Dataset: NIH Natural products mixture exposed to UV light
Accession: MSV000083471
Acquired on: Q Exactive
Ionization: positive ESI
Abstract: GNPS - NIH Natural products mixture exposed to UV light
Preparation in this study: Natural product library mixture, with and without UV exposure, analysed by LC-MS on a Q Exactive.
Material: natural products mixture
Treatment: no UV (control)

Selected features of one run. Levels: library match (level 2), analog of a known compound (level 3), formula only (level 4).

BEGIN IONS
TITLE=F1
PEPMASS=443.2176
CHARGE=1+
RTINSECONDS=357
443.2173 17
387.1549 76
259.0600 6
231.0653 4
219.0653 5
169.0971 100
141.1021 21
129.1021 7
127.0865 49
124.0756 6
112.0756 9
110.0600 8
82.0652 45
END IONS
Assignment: Level 3: C24H30N2O6 | [M+H]+ | Cc1c(C)c2c(OCC(=O)N3CCC(C(N)=O)CC3)cc3c(c2oc1=O)CCC(C)(C)O3 or isomer.
Annotated peaks: 110.0600: C6H8NO+; 112.0756: C6H10NO+; 124.0756: C7H10NO+; 127.0865: C6H11N2O+; 129.1021: C6H13N2O+; 141.1021: C7H13N2O+; 169.0971: C8H13N2O2+; 219.0653: C12H11O4+; 231.0653: C13H11O4+; 259.0600: C14H11O5+; 387.1549: C20H23N2O6+ loss of C4H8; 443.2173: C24H31N2O6+ precursor

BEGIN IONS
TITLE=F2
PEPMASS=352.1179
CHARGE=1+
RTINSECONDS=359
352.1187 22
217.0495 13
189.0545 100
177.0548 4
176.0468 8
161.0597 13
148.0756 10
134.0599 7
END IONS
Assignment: [M+H]+ of C20H17NO5. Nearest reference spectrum N-(3-acetylphenyl)-2-((4-methyl-2-oxo-2H-chromen-6-yl)oxy)acetamide, CC(=O)c1cccc(NC(=O)COc2ccc3oc(=O)cc(C)c3c2)c1; the fit is partial, so an isomer is as likely.
Annotated peaks: 134.0599: C8H8NO+; 148.0756: C9H10NO+; 161.0597: C10H9O2+; 177.0548: C10H9O3+; 189.0545: C11H9O3+; 217.0495: C12H9O4+; 352.1187: C20H18NO5+ precursor

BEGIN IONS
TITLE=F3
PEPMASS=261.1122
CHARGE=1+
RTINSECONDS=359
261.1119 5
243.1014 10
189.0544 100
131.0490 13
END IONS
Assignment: The ion is C15H17O4+. (p = 1.00).
Possible structures (probability): Meranzin, COc1ccc2ccc(=O)oc2c1CC(O)C(C)(C)O as [M+H-H2O]+, p=30%; Isomeranzin, COc1ccc2ccc(=O)oc2c1CC(=O)C(C)C as [M+H]+, p=16%; Meranzin, COc1ccc2ccc(=O)oc2c1CC1OC1(C)C as [M+H]+, p=14%; other, p=40%
Annotated peaks: 131.0490: C9H7O+; 189.0544: C11H9O3+ loss of C4H8O; 243.1014: C15H15O3+ loss of H2O; 261.1119: C15H17O4+ precursor
